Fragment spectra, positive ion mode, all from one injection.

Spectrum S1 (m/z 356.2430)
mz=296.2220 int=1.00 = C17H30NO3+ (C2H4O2 lost); mz=338.2314 int=0.85 = C19H32NO4+ (H2O lost); mz=130.1226 int=0.48 = C7H16NO+; mz=356.2418 int=0.47 = precursor; mz=294.2143 int=0.44; mz=184.1331 int=0.35 = C10H18NO2+; mz=95.0855 int=0.34 = C7H11+; mz=278.2111 int=0.22 = C17H28NO2+ (C2H6O3 lost); mz=202.1437 int=0.18 = C10H20NO3+; mz=81.0700 int=0.18 = C6H9+; mz=93.0698 int=0.14 = C7H9+; mz=166.1224 int=0.14 = C10H16NO+; mz=320.2206 int=0.12; mz=314.2326 int=0.12 = C17H32NO4+ (C2H2O lost); mz=135.1166 int=0.12; mz=109.1011 int=0.11 = C8H13+; mz=67.0545 int=0.11 = C5H7+; mz=151.1116 int=0.11 = C10H15O+; mz=182.1168 int=0.11 = C10H16NO2+; mz=254.1385 int=0.11 = C13H20NO4+; mz=152.1151 int=0.10; mz=139.1116 int=0.09 = C9H15O+; mz=121.1011 int=0.09; mz=107.0855 int=0.09 = C8H11+; mz=119.0856 int=0.08 = C9H11+; mz=149.0957 int=0.08 = C10H13O+; mz=133.1008 int=0.07; mz=145.1012 int=0.07 = C11H13+; mz=79.0544 int=0.07 = C6H7+; mz=105.0698 int=0.06 = C8H9+; mz=161.1321 int=0.06 = C12H17+; mz=71.0857 int=0.06 = C5H11+; mz=160.1198 int=0.06; mz=99.0805 int=0.06 = C6H11O+; mz=163.1118 int=0.06 = C11H15O+; mz=210.1494 int=0.06 = C12H20NO2+
Assignment: Ion formula C19H34NO5+; adduct and structure open. tR 244 s.

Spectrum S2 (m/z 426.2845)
mz=426.2864 int=1.00 = precursor; mz=133.1011 int=0.41; mz=177.0544 int=0.26 = C10H9O3+; mz=85.0285 int=0.21 = C4H5O2+; mz=91.0541 int=0.20 = C7H7+; mz=147.0440 int=0.18 = C9H7O2+; mz=60.0812 int=0.15 = C3H10N+; mz=107.0853 int=0.13 = C8H11+; mz=105.0699 int=0.13 = C8H9+; mz=93.0699 int=0.12 = C7H9+; mz=67.0545 int=0.10 = C5H7+; mz=145.0282 int=0.10 = C9H5O2+; mz=81.0699 int=0.08 = C6H9+; mz=187.1478 int=0.08 = C14H19+; mz=178.0581 int=0.08; mz=151.1118 int=0.07 = C10H15O+; mz=144.1019 int=0.07 = C7H14NO2+; mz=79.0544 int=0.07 = C6H7+; mz=109.1011 int=0.06 = C8H13+; mz=191.0699 int=0.06 = C11H11O3+; mz=131.0855 int=0.06 = C10H11+; mz=57.0339 int=0.06 = C3H5O+; mz=121.1013 int=0.05; mz=148.0478 int=0.05; mz=147.1167 int=0.04 = C11H15+; mz=145.1011 int=0.04 = C11H13+; mz=95.0855 int=0.04 = C7H11+; mz=119.0853 int=0.04 = C9H11+; mz=125.0599 int=0.04 = C7H9O2+; mz=72.0810 int=0.03 = C4H10N+; mz=227.0913 int=0.03 = C11H15O5+; mz=130.0497 int=0.03 = C5H8NO3+; mz=85.0647 int=0.03 = C5H9O+; mz=71.0494 int=0.03 = C4H7O+; mz=146.0315 int=0.03; mz=83.0855 int=0.03 = C6H11+
Assignment: acylcarnitine; CAR 16:3;O2; C23H39NO6; [M+H]+. tR 246 s.

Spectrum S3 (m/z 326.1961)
mz=85.0285 int=1.00 = C4H5O2+; mz=183.1015 int=0.73 = C10H15O3+; mz=326.1959 int=0.32 = precursor; mz=267.1225 int=0.26 = C14H19O5+ (C3H9N lost); mz=165.0909 int=0.18 = C10H13O2+; mz=308.2141 int=0.06; mz=60.0812 int=0.04 = C3H10N+; mz=144.1018 int=0.04; mz=57.0340 int=0.01; mz=95.0854 int=0.01; mz=200.0372 int=0.01; mz=93.0700 int=0.01; mz=81.0700 int=0.01; mz=290.2103 int=0.01; mz=291.2147 int=0.01
Assignment: acylcarnitine; CAR 10:3;O; C17H27NO5; [M+H]+. tR 243 s.

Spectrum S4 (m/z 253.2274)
mz=235.2167 int=1.00 = C15H27N2+ (H2O lost); mz=253.2272 int=0.83 = precursor; mz=151.1228 int=0.29 = C9H15N2+; mz=152.1306 int=0.02; mz=108.0679 int=0.02; mz=95.0604 int=0.01; mz=105.0698 int=0.01; mz=165.1384 int=0.01; mz=93.0699 int=0.01
Assignment: Ion C15H29N2O+, likely [M+H]+ of C15H28N2O; structure open. tR 241 s.

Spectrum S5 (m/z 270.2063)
mz=210.1851 int=1.00 = C13H24NO+ (C2H4O2 lost); mz=270.2064 int=0.99 = precursor; mz=116.1069 int=0.99 = C6H14NO+; mz=130.1226 int=0.69 = C7H16NO+; mz=95.0855 int=0.67 = C7H11+; mz=81.0700 int=0.40 = C6H9+; mz=228.1956 int=0.29 = C13H26NO2+ (C2H2O lost); mz=168.1016 int=0.21 = C9H14NO2+; mz=252.1958 int=0.19 = C15H26NO2+ (H2O lost); mz=126.1277 int=0.17 = C8H16N+; mz=67.0545 int=0.15 = C5H7+; mz=99.0804 int=0.14 = C6H11O+; mz=93.0698 int=0.14 = C7H9+; mz=123.0805 int=0.13 = C8H11O+; mz=156.1017 int=0.13 = C8H14NO2+; mz=182.1175 int=0.12 = C10H16NO2+ (C5H12O lost); mz=109.1013 int=0.11 = C8H13+; mz=186.1125 int=0.11 = C9H16NO3+ (C6H12 lost); mz=137.0959 int=0.09 = C9H13O+; mz=224.2013 int=0.08 = C14H26NO+ (CH2O2 lost); mz=109.0285 int=0.07 = C6H5O2+; mz=79.0544 int=0.07 = C6H7+; mz=142.1225 int=0.07 = C8H16NO+; mz=126.0919 int=0.07 = C7H12NO+; mz=200.1280 int=0.07 = C10H18NO3+ (C5H10 lost); mz=119.0852 int=0.07 = C9H11+; mz=69.0701 int=0.06 = C5H9+; mz=110.0964 int=0.06 = C7H12N+; mz=154.1222 int=0.06 = C9H16NO+; mz=112.1122 int=0.06 = C7H14N+; mz=71.0494 int=0.06 = C4H7O+; mz=55.0547 int=0.06 = C4H7+; mz=226.1590 int=0.05; mz=226.2166 int=0.05 = C14H28NO+ (CO2 lost); mz=156.1384 int=0.05 = C9H18NO+; mz=140.1069 int=0.05 = C8H14NO+
Assignment: Ion formula C15H28NO3+; adduct and structure open. tR 247 s.

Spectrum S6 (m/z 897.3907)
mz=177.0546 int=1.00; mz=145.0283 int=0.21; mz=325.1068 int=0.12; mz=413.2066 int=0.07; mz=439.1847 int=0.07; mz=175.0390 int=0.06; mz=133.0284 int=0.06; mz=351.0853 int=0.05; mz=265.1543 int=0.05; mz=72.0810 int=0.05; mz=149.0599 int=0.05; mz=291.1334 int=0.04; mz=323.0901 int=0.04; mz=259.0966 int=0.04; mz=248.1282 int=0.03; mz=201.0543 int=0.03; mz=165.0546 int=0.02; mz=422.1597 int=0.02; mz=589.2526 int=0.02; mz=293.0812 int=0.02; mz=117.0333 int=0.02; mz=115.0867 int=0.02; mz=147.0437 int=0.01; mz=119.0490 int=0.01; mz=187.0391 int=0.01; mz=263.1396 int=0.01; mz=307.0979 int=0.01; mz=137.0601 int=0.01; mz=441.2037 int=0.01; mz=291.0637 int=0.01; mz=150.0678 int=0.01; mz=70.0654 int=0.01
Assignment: Unassigned. tR 249 s.

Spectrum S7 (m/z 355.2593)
mz=293.2108 int=1.00 = C18H29O3+ (CH6N2O lost); mz=355.2608 int=0.46 = precursor; mz=151.1116 int=0.45 = C10H15O+; mz=139.1117 int=0.30 = C9H15O+; mz=173.1173 int=0.19 = C9H17O3+; mz=109.1011 int=0.11 = C8H13+; mz=81.0700 int=0.09 = C6H9+; mz=177.1271 int=0.08 = C12H17O+; mz=155.1064 int=0.08 = C9H15O2+; mz=159.1167 int=0.07 = C12H15+; mz=275.2004 int=0.07 = C18H27O2+ (CH8N2O2 lost); mz=161.1323 int=0.07 = C12H17+; mz=105.0335 int=0.06 = C7H5O+; mz=71.0858 int=0.06 = C5H11+; mz=95.0854 int=0.06 = C7H11+; mz=99.0803 int=0.06 = C6H11O+; mz=188.1066 int=0.06 = C12H14NO+; mz=93.0698 int=0.05 = C7H9+; mz=133.1011 int=0.05; mz=67.0545 int=0.05 = C5H7+; mz=70.0654 int=0.05 = C4H8N+; mz=119.0854 int=0.05 = C9H11+; mz=125.0961 int=0.05 = C8H13O+; mz=105.0698 int=0.04 = C8H9+; mz=107.0855 int=0.04 = C8H11+; mz=97.1011 int=0.04 = C7H13+; mz=161.0932 int=0.04; mz=121.1010 int=0.04; mz=145.1011 int=0.04; mz=337.2494 int=0.03; mz=147.1165 int=0.03; mz=199.1480 int=0.03; mz=213.1637 int=0.03; mz=91.0542 int=0.03; mz=131.0854 int=0.03; mz=296.2214 int=0.03
Assignment: Best ion formula, uncertain: C19H35N2O4+. tR 243 s.

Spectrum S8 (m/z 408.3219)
mz=408.3221 int=1.00 = precursor; mz=70.0654 int=0.49 = C4H8N+; mz=112.0869 int=0.42 = C5H10N3+; mz=95.0603 int=0.29 = C5H7N2+; mz=188.1068 int=0.21 = C12H14NO+; mz=130.0651 int=0.18 = C9H8N+; mz=251.1389 int=0.14 = C13H19N2O3+; mz=113.0708 int=0.10 = C5H9N2O+; mz=115.0866 int=0.10 = C5H11N2O+; mz=272.1391 int=0.08; mz=96.0444 int=0.05 = C5H6NO+; mz=391.2951 int=0.05 = C23H39N2O3+ (NH3 lost); mz=158.0598 int=0.04 = C10H8NO+; mz=83.0604 int=0.03 = C4H7N2+; mz=121.1011 int=0.03; mz=139.1118 int=0.03 = C9H15O+; mz=81.0700 int=0.02 = C6H9+; mz=227.1180 int=0.02; mz=116.0706 int=0.02 = C5H10NO2+; mz=69.0701 int=0.02; mz=233.1286 int=0.02; mz=95.0854 int=0.02; mz=379.2946 int=0.02; mz=93.0699 int=0.02; mz=91.0538 int=0.01; mz=290.1502 int=0.01; mz=225.1021 int=0.01; mz=97.1011 int=0.01; mz=205.1337 int=0.01; mz=390.3105 int=0.01; mz=67.0545 int=0.01; mz=279.1699 int=0.01; mz=121.0281 int=0.01; mz=97.0648 int=0.01; mz=109.1013 int=0.01; mz=273.1221 int=0.01
Assignment: Best ion formula, uncertain: C23H42N3O3+. tR 242 s.

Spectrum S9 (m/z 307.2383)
mz=307.2378 int=1.00 = precursor; mz=289.2271 int=0.12 = C18H29N2O+ (H2O lost); mz=290.2109 int=0.04 = C18H28NO2+ (NH3 lost); mz=178.1465 int=0.01 = C11H18N2+•; mz=289.1755 int=0.01; mz=163.1115 int=0.01 = C11H15O+; mz=135.0916 int=0.01 = C8H11N2+; mz=107.0490 int=0.01 = C7H7O+; mz=93.0700 int=0.01 = C7H9+; mz=144.0439 int=0.01 = C9H6NO+; mz=123.0805 int=0.01 = C8H11O+; mz=193.1221 int=0.01 = C12H17O2+; mz=69.0701 int=0.01 = C5H9+; mz=84.0807 int=0.01 = C5H10N+; mz=81.0699 int=0.01 = C6H9+; mz=271.1688 int=0.01; mz=261.2321 int=0.01 = C17H29N2+ (CH2O2 lost); mz=151.0751 int=0.01 = C9H11O2+; mz=95.0854 int=0.01 = C7H11+; mz=107.0854 int=0.01 = C8H11+; mz=289.2010 int=0.01; mz=121.0646 int=0.01 = C8H9O+; mz=95.0490 int=0.01 = C6H7O+; mz=91.0542 int=0.01 = C7H7+
Assignment: Ion formula C18H31N2O2+; adduct and structure open. tR 242 s.

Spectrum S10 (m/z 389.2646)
mz=130.0498 int=1.00 = C5H8NO3+; mz=147.0763 int=0.91 = C5H11N2O3+; mz=84.0445 int=0.25 = C4H6NO+; mz=129.0657 int=0.23 = C5H9N2O2+; mz=95.0855 int=0.17 = C7H11+; mz=197.1899 int=0.17 = C13H25O+; mz=207.1741 int=0.15 = C14H23O+; mz=102.0549 int=0.14 = C4H8NO2+; mz=81.0700 int=0.14 = C6H9+; mz=189.1635 int=0.14 = C14H21+; mz=109.1011 int=0.14 = C8H13+; mz=225.1846 int=0.13 = C14H25O2+; mz=101.0709 int=0.11 = C4H9N2O+; mz=123.1167 int=0.09 = C9H15+; mz=97.1011 int=0.07 = C7H13+; mz=371.2543 int=0.06 = C19H35N2O5+ (H2O lost); mz=133.1009 int=0.06; mz=67.0545 int=0.06 = C5H7+; mz=83.0856 int=0.06 = C6H11+; mz=179.1792 int=0.05 = C13H23+; mz=69.0701 int=0.04 = C5H9+; mz=119.0854 int=0.04 = C9H11+; mz=107.0854 int=0.04; mz=242.2107 int=0.04; mz=83.0604 int=0.03; mz=137.0961 int=0.03; mz=353.2456 int=0.03; mz=147.1157 int=0.03; mz=326.2321 int=0.03; mz=55.0547 int=0.03; mz=121.1012 int=0.02; mz=84.0811 int=0.02; mz=105.0699 int=0.02; mz=71.0495 int=0.02; mz=93.0700 int=0.02; mz=161.1323 int=0.02
Assignment: Ion C19H37N2O6+, likely [M+H]+ of C19H36N2O6; structure open. Likely class: Carboxylic acids and derivatives. tR 255 s.
Possible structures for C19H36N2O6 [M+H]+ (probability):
  NC(=O)CCC(NC(=O)CC(O)CCCCCCCCCCCO)C(=O)O (in silico), p=0.06
  CC(O)CCCCCCCCCC(O)CC(=O)NC(CCC(N)=O)C(=O)O (in silico), p=0.04
  NC(=O)CCC(NC(=O)CCCCCC(O)CCCCCCCO)C(=O)O (in silico), p=0.03
  not listed, p=0.87

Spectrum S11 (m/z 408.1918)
mz=70.0654 int=1.00 = C4H8N+; mz=112.0868 int=0.80 = C5H10N3+; mz=95.0603 int=0.56 = C5H7N2+; mz=188.1067 int=0.45 = C12H14NO+; mz=130.0650 int=0.34 = C9H8N+; mz=251.1388 int=0.30 = C13H19N2O3+; mz=113.0708 int=0.18 = C5H9N2O+; mz=115.0864 int=0.18 = C5H11N2O+; mz=96.0443 int=0.17 = C5H6NO+; mz=272.1389 int=0.12 = C15H18N3O2+; mz=391.2958 int=0.11; mz=158.0598 int=0.07 = C10H8NO+; mz=83.0604 int=0.06 = C4H7N2+; mz=81.0700 int=0.05 = C6H9+; mz=121.1010 int=0.05; mz=116.0705 int=0.05 = C5H10NO2+; mz=139.1116 int=0.05 = C9H15O+; mz=84.0808 int=0.04 = C5H10N+; mz=379.2944 int=0.04; mz=233.1283 int=0.04; mz=97.1012 int=0.03; mz=95.0853 int=0.03; mz=93.0698 int=0.03; mz=69.0702 int=0.03; mz=236.2118 int=0.03; mz=91.0541 int=0.03; mz=227.1181 int=0.03; mz=390.3118 int=0.03; mz=225.1030 int=0.02; mz=67.0545 int=0.02; mz=205.1329 int=0.02; mz=290.1505 int=0.02; mz=107.0854 int=0.02; mz=55.0546 int=0.02; mz=279.1695 int=0.02; mz=222.1962 int=0.02
Assignment: Ion C23H26N3O4+, likely [M+H]+ of C23H25N3O4; structure open. This ion alone may not settle the call. tR 242 s.

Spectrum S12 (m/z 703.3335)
mz=177.0545 int=1.00 = C10H9O3+; mz=439.1860 int=0.37 = C24H27N2O6+; mz=72.0810 int=0.31 = C4H10N+; mz=323.0911 int=0.30 = C19H15O5+; mz=145.0283 int=0.24 = C9H5O2+; mz=422.1597 int=0.11 = C24H24NO6+; mz=201.0544 int=0.10 = C12H9O3+; mz=291.0643 int=0.06 = C18H11O4+; mz=256.0600 int=0.06 = C14H10NO4+; mz=351.0859 int=0.05 = C20H15O6+; mz=411.1908 int=0.05 = C23H27N2O5+; mz=248.1281 int=0.04 = C14H18NO3+; mz=162.0548 int=0.04; mz=265.1543 int=0.03; mz=298.1082 int=0.03; mz=394.1610 int=0.02; mz=325.1067 int=0.02; mz=527.2864 int=0.02; mz=265.0848 int=0.01; mz=190.0496 int=0.01; mz=615.2322 int=0.01; mz=297.1142 int=0.01; mz=178.0579 int=0.01; mz=308.0685 int=0.01; mz=98.0599 int=0.01; mz=117.0333 int=0.01; mz=137.0597 int=0.01; mz=208.0612 int=0.01; mz=187.0389 int=0.01; mz=341.1133 int=0.01
Assignment: Ion C38H47N4O9+, likely [M+H]+ of C38H46N4O9; structure open. tR 250 s.

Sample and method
Source given for the study: environmental samples
Acquired on: Q Exactive
Preparation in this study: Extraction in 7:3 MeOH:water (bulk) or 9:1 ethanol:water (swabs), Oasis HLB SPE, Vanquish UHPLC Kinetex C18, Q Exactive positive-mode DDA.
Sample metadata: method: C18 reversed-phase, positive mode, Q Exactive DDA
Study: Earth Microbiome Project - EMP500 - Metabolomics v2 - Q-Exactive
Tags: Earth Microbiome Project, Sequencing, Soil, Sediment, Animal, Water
